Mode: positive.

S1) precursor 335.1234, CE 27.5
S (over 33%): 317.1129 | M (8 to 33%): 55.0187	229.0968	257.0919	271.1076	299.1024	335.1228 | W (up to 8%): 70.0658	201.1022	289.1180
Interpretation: The ion is C16H19N2O6+.
Peak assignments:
55.0187 = C3H3O+
70.0658 = C4H8N+
201.1022 = C12H13N2O+
229.0968 = C13H13N2O2+
257.0919 = C14H13N2O3+
271.1076 = C15H15N2O3+
289.1180 = C15H17N2O4+
299.1024 = C16H15N2O4+
317.1129 = C16H17N2O5+
335.1228 = C16H19N2O6+ precursor

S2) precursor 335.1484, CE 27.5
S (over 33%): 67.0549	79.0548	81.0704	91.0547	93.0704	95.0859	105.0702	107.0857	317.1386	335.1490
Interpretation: The ion is C18H23O6+.
Peak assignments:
67.0549 = C5H7+
79.0548 = C6H7+
81.0704 = C6H9+
91.0547 = C7H7+
93.0704 = C7H9+
95.0859 = C7H11+
105.0702 = C8H9+
107.0857 = C8H11+
317.1386 = C18H21O5+
335.1490 = C18H23O6+ precursor

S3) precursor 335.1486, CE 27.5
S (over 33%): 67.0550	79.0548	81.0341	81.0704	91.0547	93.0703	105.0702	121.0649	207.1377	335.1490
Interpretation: The ion is C18H23O6+.
Peak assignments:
67.0550 = C5H7+
79.0548 = C6H7+
81.0341 = C5H5O+
81.0704 = C6H9+
91.0547 = C7H7+
93.0703 = C7H9+
105.0702 = C8H9+
121.0649 = C8H9O+
207.1377 = C13H19O2+
335.1490 = C18H23O6+ precursor

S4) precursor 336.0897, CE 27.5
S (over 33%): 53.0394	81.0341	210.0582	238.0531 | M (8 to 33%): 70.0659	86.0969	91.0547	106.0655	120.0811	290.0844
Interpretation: C16H18NO5S+; most likely C16H17NO5S as [M+H]+. No structure assigned.
Peak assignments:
53.0394 = C4H5+
70.0659 = C4H8N+
81.0341 = C5H5O+
86.0969 = C5H12N+
91.0547 = C7H7+
106.0655 = C7H8N+
120.0811 = C8H10N+
210.0582 = C10H12NO2S+
238.0531 = C11H12NO3S+
290.0844 = C15H16NO3S+

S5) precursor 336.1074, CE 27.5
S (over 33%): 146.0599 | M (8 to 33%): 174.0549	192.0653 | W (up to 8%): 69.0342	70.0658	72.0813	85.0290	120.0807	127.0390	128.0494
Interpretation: The ion is C16H18NO7+.
Chance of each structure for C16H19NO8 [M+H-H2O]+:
0.08 2-oxindole-3-acetyl-glucose, O=C(CC1C(=O)Nc2ccccc21)OC1OC(CO)C(O)C(O)C1O
0.05 O=C(CC1C(=O)Nc2ccccc21)OCC1OC(O)C(O)C(O)C1O (in silico)
0.87 something else
Peak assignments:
69.0342 = C4H5O+
146.0599 = C9H8NO+
174.0549 = C10H8NO2+
192.0653 = C10H10NO3+

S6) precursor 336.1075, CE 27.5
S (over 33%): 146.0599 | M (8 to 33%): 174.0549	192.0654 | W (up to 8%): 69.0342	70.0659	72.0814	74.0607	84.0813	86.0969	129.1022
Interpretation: The ion is C16H18NO7+.
Chance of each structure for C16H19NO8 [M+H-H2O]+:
0.08 2-oxindole-3-acetyl-glucose, O=C(CC1C(=O)Nc2ccccc21)OC1OC(CO)C(O)C(O)C1O
0.05 O=C(CC1C(=O)Nc2ccccc21)OCC1OC(O)C(O)C(O)C1O (in silico)
0.87 something else
Peak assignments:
69.0342 = C4H5O+
70.0659 = C4H8N+
72.0814 = C4H10N+
74.0607 = C3H8NO+
84.0813 = C5H10N+
146.0599 = C9H8NO+
174.0549 = C10H8NO2+
192.0654 = C10H10NO3+

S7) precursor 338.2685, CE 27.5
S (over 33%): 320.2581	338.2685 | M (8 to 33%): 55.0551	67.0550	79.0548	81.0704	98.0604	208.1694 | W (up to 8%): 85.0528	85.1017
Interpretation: The ion is C20H36NO3+.
Peak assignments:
55.0551 = C4H7+
67.0550 = C5H7+
79.0548 = C6H7+
81.0704 = C6H9+
85.1017 = C6H13+
98.0604 = C5H8NO+
208.1694 = C13H22NO+
320.2581 = C20H34NO2+
338.2685 = C20H36NO3+ precursor

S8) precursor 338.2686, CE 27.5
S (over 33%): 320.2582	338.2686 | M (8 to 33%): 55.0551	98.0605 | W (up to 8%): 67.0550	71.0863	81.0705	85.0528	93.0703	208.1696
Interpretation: The ion is C20H36NO3+.
Peak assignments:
55.0551 = C4H7+
67.0550 = C5H7+
71.0863 = C5H11+
81.0705 = C6H9+
93.0703 = C7H9+
98.0605 = C5H8NO+
208.1696 = C13H22NO+
320.2582 = C20H34NO2+
338.2686 = C20H36NO3+ precursor

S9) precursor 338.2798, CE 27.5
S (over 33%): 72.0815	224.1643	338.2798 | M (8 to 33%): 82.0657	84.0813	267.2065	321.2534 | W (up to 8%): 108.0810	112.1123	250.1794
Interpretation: The ion is C19H36N3O2+.
Peak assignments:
72.0815 = C4H10N+
82.0657 = C5H8N+
84.0813 = C5H10N+
108.0810 = C7H10N+
112.1123 = C7H14N+
224.1643 = C13H22NO2+
267.2065 = C15H27N2O2+
321.2534 = C19H33N2O2+
338.2798 = C19H36N3O2+ precursor

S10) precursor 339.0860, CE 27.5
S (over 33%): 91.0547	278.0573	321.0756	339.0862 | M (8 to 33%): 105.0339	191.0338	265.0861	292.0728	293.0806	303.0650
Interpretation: C19H15O6+; most likely C19H14O6 as [M+H]+. No structure assigned.
Peak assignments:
91.0547 = C7H7+
105.0339 = C7H5O+
191.0338 = C10H7O4+
265.0861 = C17H13O3+
278.0573 = C17H10O4+•
293.0806 = C18H13O4+
303.0650 = C19H11O4+
321.0756 = C19H13O5+
339.0862 = C19H15O6+ precursor

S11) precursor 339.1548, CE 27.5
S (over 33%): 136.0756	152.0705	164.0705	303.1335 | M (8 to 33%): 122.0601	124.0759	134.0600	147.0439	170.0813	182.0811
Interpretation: The ion is C16H23N2O6+.
Peak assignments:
122.0601 = C7H8NO+
124.0759 = C7H10NO+
134.0600 = C8H8NO+
136.0756 = C8H10NO+
147.0439 = C9H7O2+
152.0705 = C8H10NO2+
164.0705 = C9H10NO2+
170.0813 = C8H12NO3+
182.0811 = C9H12NO3+

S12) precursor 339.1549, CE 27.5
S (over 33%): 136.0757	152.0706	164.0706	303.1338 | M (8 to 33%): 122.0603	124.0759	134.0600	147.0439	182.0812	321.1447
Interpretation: The ion is C16H23N2O6+.
Peak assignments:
122.0603 = C7H8NO+
124.0759 = C7H10NO+
134.0600 = C8H8NO+
136.0757 = C8H10NO+
147.0439 = C9H7O2+
152.0706 = C8H10NO2+
164.0706 = C9H10NO2+
182.0812 = C9H12NO3+
303.1338 = C16H19N2O4+
321.1447 = C16H21N2O5+

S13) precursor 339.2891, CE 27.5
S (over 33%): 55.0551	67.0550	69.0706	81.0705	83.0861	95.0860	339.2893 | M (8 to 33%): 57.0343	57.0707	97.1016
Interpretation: C21H39O3+; most likely C21H40O4 as [M+H-H2O]+. No structure assigned.
Peak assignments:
55.0551 = C4H7+
57.0343 = C3H5O+
57.0707 = C4H9+
67.0550 = C5H7+
69.0706 = C5H9+
81.0705 = C6H9+
83.0861 = C6H11+
95.0860 = C7H11+
97.1016 = C7H13+
339.2893 = C21H39O3+ precursor

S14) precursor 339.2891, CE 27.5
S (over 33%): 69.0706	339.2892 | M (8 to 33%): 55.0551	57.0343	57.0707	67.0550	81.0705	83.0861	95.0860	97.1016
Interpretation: C21H39O3+; most likely C21H40O4 as [M+H-H2O]+. No structure assigned.
Peak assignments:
55.0551 = C4H7+
57.0343 = C3H5O+
57.0707 = C4H9+
67.0550 = C5H7+
69.0706 = C5H9+
81.0705 = C6H9+
83.0861 = C6H11+
95.0860 = C7H11+
97.1016 = C7H13+
339.2892 = C21H39O3+ precursor

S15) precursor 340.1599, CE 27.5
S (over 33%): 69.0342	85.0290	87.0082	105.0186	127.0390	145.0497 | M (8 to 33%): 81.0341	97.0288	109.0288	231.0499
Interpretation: C13H26NO9+; most likely C13H22O9 as [M+NH4]+. No structure assigned.
Chance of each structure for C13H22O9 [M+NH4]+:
0.11 CCCCOC1OC(COC(=O)CC(=O)O)C(O)C(O)C1O (in silico)
0.03 CC(C)COC1OC(COC(=O)CC(=O)O)C(O)C(O)C1O (in silico)
0.86 something else
Peak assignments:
69.0342 = C4H5O+
81.0341 = C5H5O+
85.0290 = C4H5O2+
87.0082 = C3H3O3+
97.0288 = C5H5O2+
105.0186 = C3H5O4+
109.0288 = C6H5O2+
127.0390 = C6H7O3+
145.0497 = C6H9O4+

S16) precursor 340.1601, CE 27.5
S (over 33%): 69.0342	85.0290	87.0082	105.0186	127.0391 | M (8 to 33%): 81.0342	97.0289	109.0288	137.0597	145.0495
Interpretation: C13H26NO9+; most likely C13H22O9 as [M+NH4]+. No structure assigned.
Chance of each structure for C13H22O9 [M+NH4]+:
0.11 CCCCOC1OC(COC(=O)CC(=O)O)C(O)C(O)C1O (in silico)
0.03 CC(C)COC1OC(COC(=O)CC(=O)O)C(O)C(O)C1O (in silico)
0.86 something else
Peak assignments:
69.0342 = C4H5O+
81.0342 = C5H5O+
85.0290 = C4H5O2+
87.0082 = C3H3O3+
97.0289 = C5H5O2+
105.0186 = C3H5O4+
109.0288 = C6H5O2+
127.0391 = C6H7O3+
137.0597 = C8H9O2+
145.0495 = C6H9O4+

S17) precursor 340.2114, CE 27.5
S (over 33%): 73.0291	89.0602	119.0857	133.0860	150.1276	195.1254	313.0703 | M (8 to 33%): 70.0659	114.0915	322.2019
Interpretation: C18H30NO5+; most likely C18H29NO5 as [M+H]+. No structure assigned.
Peak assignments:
70.0659 = C4H8N+
73.0291 = C3H5O2+
114.0915 = C6H12NO+
119.0857 = C9H11+
150.1276 = C10H16N+
195.1254 = C11H17NO2+•
322.2019 = C18H28NO4+

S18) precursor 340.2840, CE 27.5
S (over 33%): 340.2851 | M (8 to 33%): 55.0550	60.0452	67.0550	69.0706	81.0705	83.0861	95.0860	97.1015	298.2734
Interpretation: The ion is C20H38NO3+.
Peak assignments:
55.0550 = C4H7+
60.0452 = C2H6NO+
67.0550 = C5H7+
69.0706 = C5H9+
81.0705 = C6H9+
83.0861 = C6H11+
95.0860 = C7H11+
97.1015 = C7H13+
340.2851 = C20H38NO3+ precursor

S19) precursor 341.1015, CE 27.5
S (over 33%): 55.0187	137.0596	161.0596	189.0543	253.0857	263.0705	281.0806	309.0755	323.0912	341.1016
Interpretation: The ion is C19H17O6+.
Peak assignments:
55.0187 = C3H3O+
137.0596 = C8H9O2+
161.0596 = C10H9O2+
189.0543 = C11H9O3+
253.0857 = C16H13O3+
263.0705 = C17H11O3+
281.0806 = C17H13O4+
309.0755 = C18H13O5+
323.0912 = C19H15O5+
341.1016 = C19H17O6+ precursor

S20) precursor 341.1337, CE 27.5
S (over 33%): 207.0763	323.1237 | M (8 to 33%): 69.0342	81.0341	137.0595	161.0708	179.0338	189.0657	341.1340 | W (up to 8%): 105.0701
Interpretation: C15H21N2O7+; most likely C15H20N2O7 as [M+H]+. No structure assigned.
Peak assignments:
69.0342 = C4H5O+
81.0341 = C5H5O+
105.0701 = C8H9+
137.0595 = C8H9O2+
161.0708 = C9H9N2O+
179.0338 = C9H7O4+
189.0657 = C10H9N2O2+
207.0763 = C10H11N2O3+
323.1237 = C15H19N2O6+
341.1340 = C15H21N2O7+ precursor

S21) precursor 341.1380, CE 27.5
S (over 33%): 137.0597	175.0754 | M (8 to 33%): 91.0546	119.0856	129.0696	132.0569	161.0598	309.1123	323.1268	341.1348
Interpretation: The ion is C20H21O5+.
Peak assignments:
91.0546 = C7H7+
119.0856 = C9H11+
129.0696 = C10H9+
137.0597 = C8H9O2+
161.0598 = C10H9O2+
175.0754 = C11H11O2+
309.1123 = C19H17O4+

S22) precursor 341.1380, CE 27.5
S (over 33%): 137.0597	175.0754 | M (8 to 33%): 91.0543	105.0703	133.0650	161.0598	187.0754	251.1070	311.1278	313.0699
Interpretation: The ion is C20H21O5+.
Peak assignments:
91.0543 = C7H7+
105.0703 = C8H9+
133.0650 = C9H9O+
137.0597 = C8H9O2+
161.0598 = C10H9O2+
175.0754 = C11H11O2+
187.0754 = C12H11O2+
251.1070 = C17H15O2+
311.1278 = C19H19O4+

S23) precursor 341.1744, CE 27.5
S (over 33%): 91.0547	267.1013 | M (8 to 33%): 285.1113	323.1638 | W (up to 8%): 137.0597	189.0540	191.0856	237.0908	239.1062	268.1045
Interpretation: C21H24O4, seen as [M+H]+. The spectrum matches 2-hydroxy-4-methoxy-3-(3-methylbut-2-enyl)-6-(2-phenylethyl)benzoic acid, COc1cc(CCc2ccccc2)c(C(=O)O)c(O)c1CC=C(C)C (MSI level 2).
Peak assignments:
91.0547 = C7H7+ benzyl/tropylium
189.0540 = C11H9O3+
191.0856 = C15H11+
237.0908 = C16H13O2+
239.1062 = C16H15O2+
267.1013 = C17H15O3+
323.1638 = C21H23O3+

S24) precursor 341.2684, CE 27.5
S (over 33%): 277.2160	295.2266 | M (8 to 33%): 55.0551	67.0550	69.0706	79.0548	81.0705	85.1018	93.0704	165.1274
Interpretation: C20H37O4+; most likely C20H36O4 as [M+H]+. No structure assigned.
Peak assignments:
55.0551 = C4H7+
67.0550 = C5H7+
69.0706 = C5H9+
79.0548 = C6H7+
81.0705 = C6H9+
85.1018 = C6H13+
93.0704 = C7H9+
165.1274 = C11H17O+
277.2160 = C18H29O2+
295.2266 = C18H31O3+

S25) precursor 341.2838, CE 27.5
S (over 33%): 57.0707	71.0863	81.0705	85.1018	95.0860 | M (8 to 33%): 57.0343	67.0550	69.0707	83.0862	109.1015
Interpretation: The ion is C24H37O+.
Peak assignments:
57.0343 = C3H5O+
57.0707 = C4H9+
67.0550 = C5H7+
69.0707 = C5H9+
71.0863 = C5H11+
81.0705 = C6H9+
83.0862 = C6H11+
85.1018 = C6H13+
95.0860 = C7H11+
109.1015 = C8H13+

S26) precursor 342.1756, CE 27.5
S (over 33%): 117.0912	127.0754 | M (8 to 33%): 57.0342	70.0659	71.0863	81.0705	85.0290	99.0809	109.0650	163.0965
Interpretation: C13H28NO9+; most likely C13H24O9 as [M+NH4]+. No structure assigned.
Peak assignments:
57.0342 = C3H5O+
71.0863 = C5H11+
81.0705 = C6H9+
85.0290 = C4H5O2+
99.0809 = C6H11O+
109.0650 = C7H9O+
117.0912 = C6H13O2+
127.0754 = C7H11O2+
163.0965 = C7H15O4+

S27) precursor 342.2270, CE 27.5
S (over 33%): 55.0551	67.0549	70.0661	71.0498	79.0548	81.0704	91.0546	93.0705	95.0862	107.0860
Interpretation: The ion is C18H32NO5+.
Peak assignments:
55.0551 = C4H7+
67.0549 = C5H7+
71.0498 = C4H7O+
79.0548 = C6H7+
81.0704 = C6H9+
91.0546 = C7H7+
93.0705 = C7H9+
95.0862 = C7H11+
107.0860 = C8H11+

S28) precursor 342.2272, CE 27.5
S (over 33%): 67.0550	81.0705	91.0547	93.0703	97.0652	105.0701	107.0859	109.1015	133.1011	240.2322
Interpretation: The ion is C18H32NO5+.
Peak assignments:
67.0550 = C5H7+
81.0705 = C6H9+
91.0547 = C7H7+
93.0703 = C7H9+
97.0652 = C6H9O+
105.0701 = C8H9+
107.0859 = C8H11+
109.1015 = C8H13+
133.1011 = C10H13+
240.2322 = C15H30NO+

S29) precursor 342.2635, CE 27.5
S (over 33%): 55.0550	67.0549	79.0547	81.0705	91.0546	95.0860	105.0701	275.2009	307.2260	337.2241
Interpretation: C19H36NO4+; most likely C19H32O4 as [M+NH4]+. No structure assigned.
Peak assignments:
55.0550 = C4H7+
67.0549 = C5H7+
79.0547 = C6H7+
81.0705 = C6H9+
91.0546 = C7H7+
95.0860 = C7H11+
105.0701 = C8H9+
275.2009 = C18H27O2+

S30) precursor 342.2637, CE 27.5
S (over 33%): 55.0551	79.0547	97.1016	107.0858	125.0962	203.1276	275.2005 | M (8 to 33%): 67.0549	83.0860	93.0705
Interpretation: C19H36NO4+; most likely C19H32O4 as [M+NH4]+. No structure assigned.
Peak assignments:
55.0551 = C4H7+
67.0549 = C5H7+
79.0547 = C6H7+
83.0860 = C6H11+
93.0705 = C7H9+
97.1016 = C7H13+
107.0858 = C8H11+
125.0962 = C8H13O+
203.1276 = C10H19O4+
275.2005 = C18H27O2+

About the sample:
Study organism: Passiflora edulis
Instrument: Q Exactive
Title: Reference metabolome of Passiflora edulis, several tissues, redundant spectra removed
